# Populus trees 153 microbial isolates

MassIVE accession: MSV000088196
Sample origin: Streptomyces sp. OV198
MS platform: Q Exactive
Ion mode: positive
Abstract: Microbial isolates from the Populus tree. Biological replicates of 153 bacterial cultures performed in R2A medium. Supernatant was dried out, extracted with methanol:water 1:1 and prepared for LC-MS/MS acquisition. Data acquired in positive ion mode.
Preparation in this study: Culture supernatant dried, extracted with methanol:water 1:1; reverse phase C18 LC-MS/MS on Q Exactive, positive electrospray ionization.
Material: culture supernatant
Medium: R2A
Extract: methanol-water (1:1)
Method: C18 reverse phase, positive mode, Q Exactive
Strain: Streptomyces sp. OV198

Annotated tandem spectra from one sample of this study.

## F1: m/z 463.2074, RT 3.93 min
303.1706 100 = C17H23N2O3+ (loss of C6H8O5); 399.1918 61 = C22H27N2O5+ (loss of CH2O2 + H2O); 286.1440 36 = C17H20NO3+ (loss of C6H11NO5); 353.1863 33 = C21H25N2O3+ (loss of C2H6O5); 315.1342 28 = C17H19N2O4+ (loss of C6H12O4)
349.1760 22 = C18H25N2O5+ (loss of C5H6O3); 251.1393 16 = C13H19N2O3+; 417.2025 14 = C22H29N2O6+ (loss of CH2O2); 188.1435 14 = C13H18N+; 400.1953 12
445.1975 11 = C23H29N2O7+ (loss of H2O); 304.1737 11; 240.1383 8 = C16H18NO+; 333.1448 8 = C17H21N2O5+ (loss of C6H10O3); 316.1183 6 = C17H18NO5+ (loss of C6H13NO3)
371.1966 6 = C21H27N2O4+ (loss of C2H4O4); 275.1755 5 = C16H23N2O2+ (loss of C7H8O6); 138.0914 4 = C8H12NO+; 269.1494 4; 316.1378 4
120.0810 4; 287.1489 4; 354.1900 4; 257.1646 3; 332.1492 3
282.1341 3; 155.1182 3; 242.1543 3
Assignment: Ion C23H31N2O8+, likely [M+H]+ of C23H30N2O8; structure open. Estimated probability 0.93.

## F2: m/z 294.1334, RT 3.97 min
120.0808 100; 216.1021 91 = C13H14NO2+ (loss of C2H6O3); 180.1020 37 = C10H14NO2+ (loss of C5H6O3); 244.0970 23 = C14H14NO3+ (loss of CH6O2); 276.1232 12 = C15H18NO4+ (loss of H2O)
115.0390 11 = C5H7O3+ (loss of C10H13NO2); 234.1126 10 = C13H16NO3+ (loss of C2H4O2); 121.0648 7 = C8H9O+ (loss of C7H11NO4); 217.1056 6; 163.0755 6 = C10H11O2+ (loss of C5H9NO3)
131.0492 5 = C9H7O+ (loss of C6H13NO4); 121.0842 4; 181.1053 3; 245.1005 2; 103.0542 2
129.0546 1; 262.1074 1; 248.1284 1; 230.1178 1; 277.1269 1
198.0914 1; 235.1160 1
Assignment: Ion C15H20NO5+, likely [M+H]+ of C15H19NO5; structure open. Class: Carboxylic acids and derivatives. Estimated probability 1.00.
Chance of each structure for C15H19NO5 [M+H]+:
COC(=O)C(Cc1ccccc1)NC(=O)CC(C)C(=O)O, p=0.06
COC(=O)C(Cc1ccccc1)NC(=O)CCCC(=O)O, p=0.05
COC(=O)C(Cc1ccccc1)NC(=O)C(C)CC(=O)O, p=0.05
something else, p=0.84

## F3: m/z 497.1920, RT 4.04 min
333.1448 100 = C17H21N2O5+ (loss of C9H8O3); 379.1503 57 = C18H23N2O7+ (loss of C8H6O); 451.1867 46 = C25H27N2O6+ (loss of CH2O2); 316.1184 36 = C17H18NO5+ (loss of C9H11NO3); 315.1342 31 = C17H19N2O4+ (loss of C9H10O4)
270.1127 22 = C16H16NO3+; 405.1814 14 = C24H25N2O4+ (loss of C2H4O4); 287.1393 12 = C16H19N2O3+; 433.1762 11 = C25H25N2O5+ (loss of CH2O2 + H2O); 334.1483 11
303.1342 10 = C16H19N2O4+ (loss of C10H10O4); 452.1898 10; 168.0656 7 = C8H10NO3+; 337.1551 6 = C20H21N2O3+ (loss of C6H8O5); 380.1536 6
387.1708 6 = C24H23N2O3+ (loss of C2H6O5); 190.0863 6 = C11H12NO2+; 497.1926 5 = precursor; 218.1177 5 = C13H16NO2+; 317.1212 4
242.1177 4; 361.1391 4; 120.0808 3; 222.1281 3; 434.1806 3
285.1232 2; 309.1600 2; 116.0706 2
Assignment: Ion C26H29N2O8+, likely [M+H]+ of C26H28N2O8; structure open. Estimated probability 0.94.

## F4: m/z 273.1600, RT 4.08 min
256.1334 100 = C16H18NO2+ (loss of NH3); 214.1227 18 = C14H16NO+ (loss of C2H5NO); 257.1368 10; 146.0601 5 = C9H8NO+ (loss of C7H13NO); 188.0707 4 = C11H10NO2+ (loss of C5H11N)
200.1434 2; 130.0652 2 = C9H8N+ (loss of C7H13NO2); 144.0809 2 = C10H10N+ (loss of C6H11NO2); 215.1264 2; 227.1543 1
227.1182 1; 132.1019 1
Assignment: Level 3: related to the [M+H]+ ion of Tryptophan butyl ester, CCCCOC(=O)C(N)Cc1c[nH]c2ccccc12, with +C (+12.0000 Da). 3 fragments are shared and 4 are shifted. Formula C16H20N2O2, [M+H]+. Treat the relationship as a lead only.

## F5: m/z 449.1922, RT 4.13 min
238.1076 100 = C12H16NO4+; 284.1131 76 = C13H18NO6+ (loss of C9H11NO2); 403.1867 51 = C21H27N2O6+ (loss of CH2O2); 385.1762 37 = C21H25N2O5+ (loss of CH2O2 + H2O); 289.1548 36 = C16H21N2O3+ (loss of C6H8O5)
335.1606 27 = C17H23N2O5+ (loss of C5H6O3); 120.0809 24; 357.1813 16 = C20H25N2O4+ (loss of C2H4O4); 339.1706 16 = C20H23N2O3+ (loss of C2H6O5); 285.1250 14
303.1339 9 = C16H19N2O4+ (loss of C6H10O4); 174.1279 8 = C12H16N+; 404.1903 8; 239.1111 7; 431.1819 7 = C22H27N2O7+ (loss of H2O)
386.1797 6; 256.1181 6 = C12H18NO5+ (loss of C10H11NO3); 290.1585 4; 210.1127 4; 226.1230 4
336.1639 3; 332.1132 3; 358.1843 3; 261.1603 2; 286.1072 2
340.1744 2; 172.0759 2; 142.0863 2
Assignment: Ion C22H29N2O8+, likely [M+H]+ of C22H28N2O8; structure open. Estimated probability 0.99.

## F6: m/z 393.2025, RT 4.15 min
216.1022 100 = C13H14NO2+ (loss of C7H15NO4); 262.1077 68 = C14H16NO4+ (loss of C6H13NO2); 228.1234 66 = C11H18NO4+ (loss of C9H11NO2); 182.1178 65 = C10H16NO2+; 244.0970 30 = C14H14NO3+ (loss of C6H15NO3)
114.0551 22 = C5H8NO2+; 120.0809 20; 166.0865 15 = C9H12NO2+; 200.1283 15 = C10H18NO3+ (loss of C10H11NO3); 144.0656 9 = C6H10NO3+
263.1118 6; 217.1059 5; 229.1267 4; 183.1212 4; 234.1128 4
246.1127 3; 116.0706 3; 113.0598 3; 365.1870 2; 291.1341 2
245.1001 2; 131.0492 2; 149.0599 2; 115.0755 2; 200.1074 2
103.0543 2; 198.0916 2; 123.0805 2
Assignment: Ion C20H29N2O6+, likely [M+H]+ of C20H28N2O6; structure open. Class: Carboxylic acids and derivatives. Estimated probability 0.99.

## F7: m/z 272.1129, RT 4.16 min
226.1075 100 = C11H16NO4+ (loss of CH2O2); 180.1020 24 = C10H14NO2+ (loss of C2H4O4); 208.0969 24 = C11H14NO3+ (loss of CH2O2 + H2O); 158.0449 17 = C6H8NO4+ (loss of C6H10O2); 113.0233 9 = C5H5O3+ (loss of C7H13NO3)
132.1019 7 = C6H14NO2+ (loss of C6H4O4); 182.1176 7 = C10H16NO2+ (loss of C2H2O4); 227.1109 6; 272.1129 6 = precursor; 164.1071 4 = C10H14NO+ (loss of C2H4O5)
162.0915 4; 140.0342 3; 170.0449 3; 136.1121 3; 152.1071 2
124.0394 2; 142.0500 2; 112.0393 2; 152.0707 2; 134.0965 1
198.0397 1; 190.0863 1; 209.1004 1; 181.1053 1
Assignment: Ion C12H18NO6+, likely [M+H]+ of C12H17NO6; structure open. Class: Carboxylic acids and derivatives. Estimated probability 0.95.

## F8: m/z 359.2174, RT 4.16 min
228.1233 100 = C11H18NO4+ (loss of C6H13NO2); 182.1178 78 = C10H16NO2+ (loss of C7H15NO4); 114.0551 27 = C5H8NO2+; 200.1285 11 = C10H18NO3+ (loss of C7H13NO3); 229.1268 9
144.0657 8 = C6H10NO3+; 183.1211 6; 212.1285 6 = C11H18NO3+ (loss of C6H13NO3); 132.1020 5 = C6H14NO2+; 313.1548 5
211.1080 4; 298.0865 4; 275.1603 3; 270.0920 3; 188.0704 3
218.0239 3; 314.0821 3; 123.0804 2; 316.0970 2; 313.2118 2
288.1018 2; 304.1657 1; 116.0707 1; 115.0753 1; 270.1487 1
202.1078 1; 242.0243 1; 200.0135 1
Assignment: Ion C17H31N2O6+, likely [M+H]+ of C17H30N2O6; structure open. Estimated probability 0.96.

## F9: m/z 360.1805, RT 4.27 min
270.1491 100 = C17H20NO2+ (loss of C3H6O3); 282.1491 97 = C18H20NO2+ (loss of C2H6O3); 300.1596 67 = C18H22NO3+ (loss of C2H4O2); 360.1806 38 = precursor; 296.1649 35 = C19H22NO2+ (loss of CH2O2 + H2O)
314.1752 29 = C19H24NO3+ (loss of CH2O2); 258.1490 25 = C16H20NO2+ (loss of C4H6O3); 254.1543 21 = C17H20NO+ (loss of C3H6O4); 324.1593 17 = C20H22NO3+ (loss of 2 H2O); 130.0500 15 = C5H8NO3+
103.0391 13 = C4H7O3+; 224.1435 11 = C16H18N+ (loss of C4H8O5); 342.1702 11 = C20H24NO4+ (loss of H2O); 271.1525 10; 185.0962 9 = C13H13O+ (loss of C7H13NO4)
283.1524 9; 298.1441 7 = C18H20NO3+ (loss of C2H6O2); 301.1632 7; 236.1439 7 = C17H18N+ (loss of C3H8O5); 342.1335 6
168.0809 6 = C12H10N+ (loss of C8H16O5); 296.1282 6 = C18H18NO3+ (loss of C2H8O2); 312.1594 6 = C19H22NO3+ (loss of CH4O2); 297.1683 4; 210.0915 4 = C14H12NO+ (loss of C6H14O4)
213.0909 4; 212.1437 3; 209.0839 3
Assignment: Ion C20H26NO5+, likely [M+H]+ of C20H25NO5; structure open. Estimated probability 0.77.

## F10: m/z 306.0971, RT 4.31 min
214.0861 100 = C13H12NO2+ (loss of C2H4O4); 260.0917 85 = C14H14NO4+ (loss of CH2O2); 120.0807 61; 198.0912 50 = C13H12NO+ (loss of C2H4O5); 242.0811 47 = C14H12NO3+ (loss of CH2O2 + H2O)
196.0756 45 = C13H10NO+ (loss of C2H6O5); 166.0862 37 = C9H12NO2+ (loss of C6H4O4); 232.0968 29 = C13H14NO3+ (loss of C2H2O3); 113.0232 24 = C5H5O3+ (loss of C10H11NO3); 170.0963 16 = C12H12N+ (loss of C3H4O6)
168.0291 9 = C7H6NO4+ (loss of C8H10O2); 131.0491 9 = C9H7O+ (loss of C6H9NO5); 306.0970 8 = precursor; 119.0729 8; 186.0913 8 = C12H12NO+ (loss of C3H4O5)
216.1019 7 = C13H14NO2+ (loss of C2H2O4); 261.0951 7; 215.0896 6; 103.0541 6 = C8H7+; 243.0845 4
199.0945 3; 174.0549 3; 149.0597 3; 121.0840 2; 197.0791 2
168.0807 2; 164.0706 2; 233.1002 2
Assignment: Composition C15H16NO6+; not identified further. Estimated probability 1.00.

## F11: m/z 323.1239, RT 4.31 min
260.0920 100 = C14H14NO4+ (loss of CH5NO2); 306.0975 63 = C15H16NO6+ (loss of NH3); 242.0814 41 = C14H12NO3+ (loss of CH7NO3); 214.0864 29 = C13H12NO2+ (loss of C2H7NO4); 198.0915 23 = C13H12NO+ (loss of C2H7NO5)
166.0864 19 = C9H12NO2+ (loss of C6H7NO4); 120.0809 15; 232.0971 13 = C13H14NO3+ (loss of C2H5NO3); 196.0758 11 = C13H10NO+ (loss of C2H9NO5); 261.0954 9
307.1009 6; 113.0234 5 = C5H5O3+; 170.0966 4 = C12H12N+ (loss of C3H7NO6); 243.0848 4; 216.1021 3
262.1075 3; 131.0492 2; 168.0293 2; 215.0899 2; 119.0730 2
199.0949 2; 186.0915 2; 174.0551 1; 164.0708 1; 103.0542 1
149.0598 1; 244.0969 1; 233.1006 1
Assignment: Composition C15H19N2O6+; not identified further. Estimated probability 1.00.

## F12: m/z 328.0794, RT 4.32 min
121.0262 100 = C5H6NaO2+; 284.0896 51 = C14H15NNaO4+ (loss of CO2); 240.0997 49 = C13H15NNaO2+ (loss of C2O4); 208.1336 49; 142.0631 48 = C8H9NNa+ (loss of C7H6O6)
328.0800 24 = precursor; 254.1385 21; 183.1129 18; 120.0420 16 = C5H7NNaO+; 283.1082 14
123.0805 14 = C8H11O+; 309.1239 13; 256.0950 12 = C13H15NNaO3+ (loss of C2O3); 137.0573 12 = C6H10NaO2+ (loss of C9H5NO4); 263.1180 12
310.0710 11; 282.1122 10; 137.0211 10 = C5H6NaO3+ (loss of C10H9NO3); 133.0861 10; 242.0260 9
136.0370 8 = C5H7NNaO2+ (loss of C10H8O4); 310.1274 7; 174.9925 7; 101.0599 7 = C5H9O2+; 121.1013 7 = C9H13+
117.0548 7 = C5H9O3+; 197.0792 7; 236.1280 7
Assignment: Composition C15H15NNaO6+; not identified further. This ion alone may not settle the call. Estimated probability 0.91.
